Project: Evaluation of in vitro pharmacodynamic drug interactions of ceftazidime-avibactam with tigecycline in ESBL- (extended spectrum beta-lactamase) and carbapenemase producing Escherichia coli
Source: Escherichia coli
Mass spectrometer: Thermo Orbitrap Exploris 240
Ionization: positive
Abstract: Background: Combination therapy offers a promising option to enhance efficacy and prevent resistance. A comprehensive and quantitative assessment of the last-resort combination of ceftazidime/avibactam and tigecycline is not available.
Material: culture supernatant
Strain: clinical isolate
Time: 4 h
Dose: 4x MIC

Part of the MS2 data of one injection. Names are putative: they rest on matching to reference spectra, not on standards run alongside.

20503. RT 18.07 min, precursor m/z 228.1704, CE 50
70.065 (58, C4H8N+ (loss of C7H14N2O2)), 72.081 (44, C4H10N+ (loss of C7H12N2O2)), 84.081 (66, C5H10N+ (loss of C6H12N2O2)), 85.040 (38, C3H5N2O+ (loss of C8H17NO)), 99.055 (29, C4H7N2O+ (loss of C7H15NO)), 99.092 (36, C5H11N2+ (loss of C6H11NO2)), 112.075 (26, C6H10NO+ (loss of C5H12N2O)), 127.087 (60, C6H11N2O+ (loss of C5H11NO)), 183.149 (28, C10H19N2O+ (loss of CH3NO)), 211.144 (100, C11H19N2O2+ (loss of NH3))
Which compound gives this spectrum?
Ion formula C11H22N3O2+; adduct and structure open. Confidence 0.97.

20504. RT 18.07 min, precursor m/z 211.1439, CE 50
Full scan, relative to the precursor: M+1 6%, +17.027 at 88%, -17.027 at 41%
63.905 (10), 70.065 (100, C4H8N+ (loss of C7H11NO2)), 72.081 (20, C4H10N+ (loss of C7H9NO2)), 84.044 (25, C4H6NO+ (loss of C7H13NO)), 86.097 (20, C5H12N+ (loss of C6H7NO2)), 98.060 (96, C5H8NO+ (loss of C6H11NO)), 126.056 (12, C6H8NO2+ (loss of C5H11N)), 138.127 (10, C9H16N+ (loss of C2H3NO2)), 211.145 (22, C11H19N2O2+ (precursor))
Which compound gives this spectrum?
Ion formula C11H19N2O2+; adduct and structure open. Confidence 1.00.

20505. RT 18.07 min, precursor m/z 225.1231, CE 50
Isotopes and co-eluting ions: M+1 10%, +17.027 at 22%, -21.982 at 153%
70.065 (32, C4H8N+ (loss of C7H9NO3)), 84.044 (100, C4H6NO+ (loss of C7H11NO2)), 86.097 (61, C5H12N+ (loss of C6H5NO3)), 90.060 (21), 98.060 (27, C5H8NO+ (loss of C6H9NO2)), 111.055 (38, C5H7N2O+ (loss of C6H10O2)), 168.070 (22), 207.933 (20), 225.124 (32, C11H17N2O3+ (precursor))
Which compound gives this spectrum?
Ion formula C11H17N2O3+; adduct and structure open. Confidence 1.00.
Structure candidates, most likely first: CC(C)CC1NC(=O)C2CC(=O)CN2C1=O as [M+H]+ (in silico) 4% | CC(C)CC1NC(=O)C(CCC(=O)O)NC1=O as [M+H-H2O]+ 3% | Pyroglutamylleucine, CC(C)CC(NC(=O)C1CCC(=O)N1)C(=O)O as [M+H-H2O]+ 3% | none of these 90%

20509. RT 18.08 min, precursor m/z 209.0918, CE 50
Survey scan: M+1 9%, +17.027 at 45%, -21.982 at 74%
70.065 (100, C4H8N+ (loss of C6H5NO3)), 84.045 (47, C4H6NO+ (loss of C6H7NO2)), 181.096 (22, C9H13N2O2+ (loss of CO))
Which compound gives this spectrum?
Ion formula C10H13N2O3+; adduct and structure open. Confidence 1.00.
Structure candidates, most likely first: 1,7-diazatricyclo[7.3.0.03,7]dodecane-2,6,8-trione, O=C1C2CCC(=O)N2C(=O)C2CCCN12 as [M+H]+ 21% | Cyclo(Pro-Glu), O=C(O)CCC1NC(=O)C2CCCN2C1=O as [M+H-H2O]+ 10% | PyroGlu-Pro, O=C1CCC(C(=O)N2CCCC2C(=O)O)N1 as [M+H-H2O]+ 6% | none of these 63%

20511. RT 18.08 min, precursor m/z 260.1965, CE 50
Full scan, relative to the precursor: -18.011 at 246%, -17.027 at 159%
76.957 (15), 84.081 (100, C5H10N+ (loss of C7H16N2O3)), 86.097 (33, C5H12N+ (loss of C7H14N2O3)), 130.086 (18, C6H12NO2+ (loss of C6H14N2O))
Best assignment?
C12H26N3O3+; most likely C12H25N3O3 as [M+H]+. No structure assigned. Class: Carboxylic acids and derivatives. Confidence 0.97.
Structure candidates for C12H25N3O3 [M+H]+, most likely first: leucyllysine, CC(C)CC(N)C(=O)NC(CCCCN)C(=O)O 10% | 2-amino-6-[(2-amino-4-methylpentanoyl)amino]hexanoic acid, CC(C)CC(N)C(=O)NCCCCC(N)C(=O)O 5% | none of these 85%

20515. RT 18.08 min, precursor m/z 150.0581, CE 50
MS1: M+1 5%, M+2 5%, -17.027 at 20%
56.049 (100, C3H6N+ (loss of C2H6O2S)), 61.011 (66, C2H5S+ (loss of C3H7NO2)), 74.024 (5, C2H4NO2+ (loss of C3H8S)), 74.060 (4, C3H8NO+ (loss of C2H4OS)), 85.028 (4, C4H5O2+ (loss of CH7NS)), 87.026 (9, C4H7S+ (loss of CH5NO2)), 102.055 (10, C4H8NO2+ (loss of CH4S)), 104.053 (39, C4H10NS+ (loss of CH2O2)), 133.032 (25, C5H9O2S+ (loss of NH3)), 150.058 (5, C5H12NO2S+ (precursor))
What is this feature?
Level 2: Methionine | C5H11NO2S | [M+H]+ | CSCCC(N)C(=O)O Stereochemistry is not determined.

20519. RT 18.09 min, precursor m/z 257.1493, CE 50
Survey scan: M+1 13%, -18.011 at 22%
66.992 (4), 70.065 (20, C4H8N+ (loss of C8H13NO4)), 84.081 (8, C5H10N+ (loss of C7H11NO4)), 98.060 (29, C5H8NO+ (loss of C7H13NO3)), 98.096 (100, C6H12N+ (loss of C6H9NO4)), 126.055 (8, C6H8NO2+ (loss of C6H13NO2))
Identity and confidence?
C12H21N2O4+; most likely C12H20N2O4 as [M+H]+. No structure assigned. Confidence 0.76.
Structure candidates for C12H20N2O4 [M+H]+, most likely first: CCC(C)C(NC(=O)CN1CCCC1=O)C(=O)O 10% | CC(C)CC(NC(=O)C1CCCN1C=O)C(=O)O (in silico) 6% | CCC(C)C(NC(=O)C1CCCN1C=O)C(=O)O (in silico) 5% | CC(C)CC(NC(=O)CN1CCCC1=O)C(=O)O 3% | none of these 76%

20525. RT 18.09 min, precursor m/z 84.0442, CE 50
56.049 (100, C3H6N+ (loss of CO)), 75.928 (11), 84.044 (78, C4H6NO+ (precursor))
What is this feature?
Ion formula C4H6NO+; adduct and structure open. May be an in-source fragment. Confidence 0.97.

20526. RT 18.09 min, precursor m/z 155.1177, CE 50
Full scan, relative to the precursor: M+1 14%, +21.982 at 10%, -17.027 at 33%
44.049 (39, C2H6N+ (loss of C6H9NO)), 52.029 (28), 70.065 (30, C4H8N+ (loss of C4H7NO)), 72.023 (30), 82.065 (32, C5H8N+ (loss of C3H7NO)), 84.081 (77, C5H10N+ (loss of C3H5NO)), 86.097 (100, C5H12N+ (loss of C3H3NO)), 155.117 (55, C8H15N2O+ (precursor))
What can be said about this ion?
Ion formula C8H15N2O+; adduct and structure open. Confidence 0.99.

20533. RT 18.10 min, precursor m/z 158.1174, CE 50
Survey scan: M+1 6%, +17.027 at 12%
44.049 (6, C2H6N+ (loss of C6H10O2)), 56.050 (14, C3H6N+ (loss of C5H10O2)), 69.070 (7, C5H9+ (loss of C3H7NO2)), 70.065 (7, C4H8N+ (loss of C4H8O2)), 84.044 (8, C4H6NO+ (loss of C4H10O)), 112.112 (100, C7H14N+ (loss of CH2O2)), 158.117 (39, C8H16NO2+ (precursor))
Annotation?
C8H16NO2+; most likely C8H15NO2 as [M+H]+. No structure assigned. Confidence 0.85.
Structure candidates for C8H15NO2 [M+H]+, most likely first: 2-(ethenylamino)-4-methylpentanoic acid, C=CNC(CC(C)C)C(=O)O 19% | 2-methyl-4-(2-methylpropyl)-1,3-oxazolidin-5-one, CC(C)CC1NC(C)OC1=O 9% | 2-(pentylideneamino)propanoic acid, CCCCC=NC(C)C(=O)O 6% | C=CNC(C(=O)O)C(C)CC (in silico) 5% | none of these 61%

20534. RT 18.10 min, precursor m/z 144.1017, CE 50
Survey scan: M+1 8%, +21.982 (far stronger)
55.054 (5, C4H7+ (loss of C3H7NO2)), 70.065 (27, C4H8N+ (loss of C3H6O2)), 72.916 (4), 84.081 (5, C5H10N+ (loss of C2H4O2)), 98.060 (28, C5H8NO+ (loss of C2H6O)), 98.096 (100, C6H12N+ (loss of CH2O2)), 144.102 (27, C7H14NO2+ (precursor))
What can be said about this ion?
Ion formula C7H14NO2+; adduct and structure open. Confidence 1.00.

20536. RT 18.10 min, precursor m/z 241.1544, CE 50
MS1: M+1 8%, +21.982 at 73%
55.054 (16, C4H7+ (loss of C8H14N2O3)), 70.065 (55, C4H8N+ (loss of C8H13NO3)), 72.081 (100, C4H10N+ (loss of C8H11NO3)), 82.065 (35, C5H8N+ (loss of C7H13NO3)), 86.096 (41, C5H12N+ (loss of C7H9NO3)), 110.936 (15), 154.806 (15)
Best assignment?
Ion formula C12H21N2O3+; adduct and structure open. Confidence 1.00.

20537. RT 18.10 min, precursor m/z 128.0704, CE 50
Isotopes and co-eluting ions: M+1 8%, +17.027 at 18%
55.054 (30, C4H7+ (loss of C2H3NO2)), 70.065 (20, C4H8N+ (loss of C2H2O2)), 82.065 (100, C5H8N+ (loss of CH2O2)), 86.061 (8, C4H8NO+ (loss of C2H2O)), 100.076 (33, C5H10NO+ (loss of CO)), 128.070 (35, C6H10NO2+ (precursor))
What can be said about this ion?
Ion formula C6H10NO2+; adduct and structure open. Confidence 1.00.
Structure candidates, most likely first: O=C(O)C1=NCCCC1 as [M+H]+ 31% | Isoguvacine, O=C(O)C1=CCNCC1 as [M+H]+ 7% | O=C(O)C1CCC(O)CN1 as [M+H-H2O]+ 4% | 4-Methylene-proline, C=C1CNC(C(=O)O)C1 as [M+H]+ 4% | none of these 54%

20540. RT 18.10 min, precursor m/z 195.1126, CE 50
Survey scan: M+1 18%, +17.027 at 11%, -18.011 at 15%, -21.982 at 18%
57.083 (21), 70.065 (100, C4H8N+ (loss of C6H7NO2)), 98.060 (59, C5H8NO+ (loss of C5H7NO)), 138.063 (22), 195.113 (67, C10H15N2O2+ (precursor))
Annotation?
Ion formula C10H15N2O2+; adduct and structure open. Confidence 0.99.

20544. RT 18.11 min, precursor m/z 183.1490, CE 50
56.927 (68), 70.065 (84, C4H8N+ (loss of C6H11NO)), 72.081 (97, C4H10N+ (loss of C6H9NO)), 84.045 (96, C4H6NO+ (loss of C6H13N)), 84.080 (100, C5H10N+ (loss of C5H9NO))
Best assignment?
C10H19N2O+; most likely C10H18N2O as [M+H]+. No structure assigned. Class: Carboxylic acids and derivatives. Confidence 0.91.

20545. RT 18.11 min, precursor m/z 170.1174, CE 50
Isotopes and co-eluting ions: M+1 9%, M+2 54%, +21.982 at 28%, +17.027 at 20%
70.065 (100, C4H8N+ (loss of C5H8O2)), 72.081 (56, C4H10N+ (loss of C5H6O2)), 74.907 (47), 110.090 (51), 170.117 (93, C9H16NO2+ (precursor))
Identity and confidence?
Ion formula C9H16NO2+; adduct and structure open. Confidence 0.99.

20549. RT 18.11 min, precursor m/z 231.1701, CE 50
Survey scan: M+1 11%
55.054 (12, C4H7+ (loss of C7H16N2O3)), 69.070 (9), 70.065 (3, C4H8N+ (loss of C7H15NO3)), 72.081 (100, C4H10N+ (loss of C7H13NO3)), 86.096 (82, C5H12N+ (loss of C6H11NO3)), 132.102 (2, C6H14NO2+ (loss of C5H9NO))
Identity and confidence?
[M+H]+, C11H22N2O3, CCC(C)C(NC(=O)C(N)C(C)C)C(=O)O, ValylIsoleucine [level 2] Regioisomers cannot be ruled out by MS2.

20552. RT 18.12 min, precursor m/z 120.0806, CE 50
56.049 (28, C3H6N+ (loss of C5H4)), 57.033 (3), 74.060 (31), 77.039 (3, C6H5+ (loss of C2H5N)), 84.044 (2), 91.054 (5, C7H7+ (loss of CH3N)), 93.070 (10, C7H9+ (loss of HCN)), 102.055 (6), 103.054 (47, C8H7+ (loss of NH3)), 120.081 (100, C8H10N+ (precursor))
Annotation?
Ion formula C8H10N+; adduct and structure open. May be an in-source fragment. Confidence 1.00.

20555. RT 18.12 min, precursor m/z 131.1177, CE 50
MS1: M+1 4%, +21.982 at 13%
46.029 (22, CH4NO+ (loss of C5H11N)), 57.034 (11, C3H5O+ (loss of C3H10N2)), 58.029 (28, C2H4NO+ (loss of C4H11N)), 69.070 (64, C5H9+ (loss of CH6N2O)), 72.081 (30, C4H10N+ (loss of C2H5NO)), 85.084 (35), 86.096 (100, C5H12N+ (loss of CH3NO)), 103.054 (21), 114.092 (38, C6H12NO+ (loss of NH3)), 131.118 (18, C6H15N2O+ (precursor))
Identity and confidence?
C6H15N2O+; most likely C6H14N2O as [M+H]+. No structure assigned. Class: Carboxylic acids and derivatives. Confidence 0.97.
Structure candidates for C6H14N2O [M+H]+, most likely first: N-(5-aminopentyl)formamide, NCCCCCNC=O 45% | none of these 55%

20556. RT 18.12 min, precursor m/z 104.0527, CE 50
56.049 (100, C3H6N+ (loss of CH4S)), 57.034 (6), 58.065 (11, C3H8N+ (loss of CH2S)), 61.011 (66, C2H5S+ (loss of C2H5N)), 69.033 (5), 74.060 (5), 87.044 (10), 97.926 (3)
Annotation?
C4H10NS+; most likely C4H9NS as [M+H]+. No structure assigned. Confidence 0.93.
Structure candidates for C4H9NS [M+H]+, most likely first: CSCCC=N (in silico) 17% | 1-(methylsulfanylmethyl)aziridine, CSCN1CC1 10% | N-(methylsulfanylmethyl)ethenamine, C=CNCSC 5% | none of these 68%

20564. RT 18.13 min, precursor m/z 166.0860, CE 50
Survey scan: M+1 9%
79.054 (2, C6H7+ (loss of C3H5NO2)), 93.070 (2, C7H9+ (loss of C2H3NO2)), 103.054 (13, C8H7+ (loss of CH5NO2)), 107.049 (2, C7H7O+ (loss of C2H5NO)), 120.081 (100, C8H10N+ (loss of CH2O2)), 131.049 (3, C9H7O+ (loss of H2O + NH3))
Best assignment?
C9H11NO2, seen as [M+H]+. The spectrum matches Phenylalanine, NC(Cc1ccccc1)C(=O)O (MSI level 2).

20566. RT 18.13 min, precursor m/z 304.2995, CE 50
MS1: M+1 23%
58.065 (36, C3H8N+), 70.065 (2), 84.081 (3), 91.054 (100, C7H7+), 132.834 (2), 212.237 (21, C14H30N+ (loss of C7H8)), 304.299 (34, C21H38N+ (precursor))
What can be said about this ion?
Ion formula C21H38N+; adduct and structure open. Confidence 1.00.

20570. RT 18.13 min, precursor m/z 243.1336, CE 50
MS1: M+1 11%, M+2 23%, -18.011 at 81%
70.065 (25, C4H8N+ (loss of C7H11NO4)), 84.044 (17, C4H6NO+ (loss of C7H13NO3)), 84.081 (47, C5H10N+ (loss of C6H9NO4)), 86.097 (15, C5H12N+ (loss of C6H7NO4)), 98.060 (37, C5H8NO+ (loss of C6H11NO3)), 98.096 (100, C6H12N+ (loss of C5H7NO4)), 126.056 (10, C6H8NO2+ (loss of C5H11NO2)), 149.188 (8), 165.034 (9), 226.164 (10)
Best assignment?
Ion formula C11H19N2O4+; adduct and structure open. Confidence 0.99.

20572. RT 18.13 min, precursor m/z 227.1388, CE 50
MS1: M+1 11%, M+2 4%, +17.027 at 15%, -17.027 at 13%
58.065 (77, C3H8N+ (loss of C8H11NO3)), 62.969 (35), 70.065 (100, C4H8N+ (loss of C7H11NO3)), 72.081 (72, C4H10N+ (loss of C7H9NO3)), 82.065 (44, C5H8N+ (loss of C6H11NO3)), 86.097 (57, C5H12N+ (loss of C6H7NO3)), 153.138 (55, C9H17N2+ (loss of C2H2O3)), 181.134 (85, C10H17N2O+ (loss of CH2O2)), 210.133 (44), 227.139 (61, C11H19N2O3+ (precursor))
Identity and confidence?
C11H19N2O3+; most likely C11H18N2O3 as [M+H]+. No structure assigned. Confidence 0.94.
Structure candidates for C11H18N2O3 [M+H]+, most likely first: cyclo(L-Leu-L-4-Hyp), CC(C)CC1NC(=O)C2CC(O)CN2C1=O 12% | CC(C)CC1NC(=O)C2C(O)CCN2C1=O 10% | CCC(C)C1NC(=O)C2C(O)CCN2C1=O 7% | CCC(C)C1NC(=O)C2CCC(O)N2C1=O 4% | Staphyloamide A, CCC(C)C1NC(=O)C2(O)CCCN2C1=O 4% | none of these 63%

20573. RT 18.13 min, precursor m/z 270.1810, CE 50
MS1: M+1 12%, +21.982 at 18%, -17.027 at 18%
75.937 (27), 84.081 (57, C5H10N+ (loss of C8H14N2O3)), 86.096 (48, C5H12N+ (loss of C8H12N2O3)), 88.015 (26), 105.070 (32, C8H9+ (loss of C5H15N3O3)), 112.076 (83, C6H10NO+ (loss of C7H14N2O2)), 141.102 (62, C7H13N2O+ (loss of C6H11NO2)), 211.145 (46), 225.160 (100, C12H21N2O2+ (loss of CH3NO))
Which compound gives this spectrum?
Ion formula C13H24N3O3+; adduct and structure open. Confidence 0.94.

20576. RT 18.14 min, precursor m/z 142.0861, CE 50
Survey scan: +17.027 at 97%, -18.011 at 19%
70.065 (100, C4H8N+ (loss of C3H4O2)), 75.080 (15, C4H11O+ (loss of C3HNO)), 96.081 (45, C6H10N+ (loss of CH2O2)), 114.092 (17, C6H12NO+ (loss of CO)), 142.086 (86, C7H12NO2+ (precursor))
Which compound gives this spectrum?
Ion formula C7H12NO2+; adduct and structure open. Confidence 1.00.
Structure candidates for C7H11NO2 [M+H]+, most likely first: CC1OC(=O)C2CCCN12 18% | none of these 82%

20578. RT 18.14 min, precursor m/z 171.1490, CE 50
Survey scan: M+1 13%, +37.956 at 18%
46.065 (100, C2H8N+ (loss of C7H11NO)), 55.054 (80, C4H7+ (loss of C5H12N2O)), 72.044 (77, C3H6NO+ (loss of C6H13N)), 151.050 (63)
Best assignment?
C9H19N2O+; most likely C9H18N2O as [M+H]+. No structure assigned. Confidence 0.94.
Structure candidates for C9H18N2O [M+H]+, most likely first: 1-Cyclohexyl-3-ethylurea, CCNC(=O)NC1CCCCC1 10% | none of these 90%

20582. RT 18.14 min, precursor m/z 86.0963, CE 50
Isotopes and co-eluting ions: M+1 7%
41.038 (13, C3H5+ (loss of C2H7N)), 42.034 (3, C2H4N+ (loss of C3H8)), 43.054 (12, C3H7+ (loss of C2H5N)), 44.049 (45, C2H6N+ (loss of C3H6)), 57.057 (3), 69.033 (2), 69.070 (15, C5H9+ (loss of NH3)), 86.096 (100, C5H12N+ (precursor))
Best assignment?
Ion formula C5H12N+; adduct and structure open. May be an in-source fragment. Confidence 1.00.

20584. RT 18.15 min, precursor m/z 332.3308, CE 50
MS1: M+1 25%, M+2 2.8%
58.065 (41, C3H8N+), 91.054 (100, C7H7+), 240.268 (23, C16H34N+ (loss of C7H8)), 332.331 (32, C23H42N+ (precursor))
Which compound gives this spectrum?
[M]+ of C23H42N: Benzyl-dimethyl-tetradecylammonium, CCCCCCCCCCCCCC[N+](C)(C)Cc1ccccc1, or an isomer much like it. Class: Benzene and substituted derivatives. Confidence 0.97.
Structure candidates for C23H42N [M]+, most likely first: Benzyl-dimethyl-tetradecylammonium, CCCCCCCCCCCCCC[N+](C)(C)Cc1ccccc1 97% | none of these 3%

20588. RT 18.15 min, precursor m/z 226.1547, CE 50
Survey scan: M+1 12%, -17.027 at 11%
70.065 (74, C4H8N+ (loss of C7H12N2O2)), 84.081 (39, C5H10N+ (loss of C6H10N2O2)), 115.088 (17), 116.032 (14), 125.071 (72, C6H9N2O+ (loss of C5H11NO)), 154.073 (22, C7H10N2O2+•), 209.128 (100, C11H17N2O2+ (loss of NH3)), 221.947 (15)
What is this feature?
C11H20N3O2+; most likely C11H19N3O2 as [M+H]+. No structure assigned. Class: Carboxylic acids and derivatives. Confidence 0.81.
Structure candidates for C11H19N3O2 [M+H]+, most likely first: NCCCCC1NC(=O)C2CCCN2C1=O 30% | none of these 70%
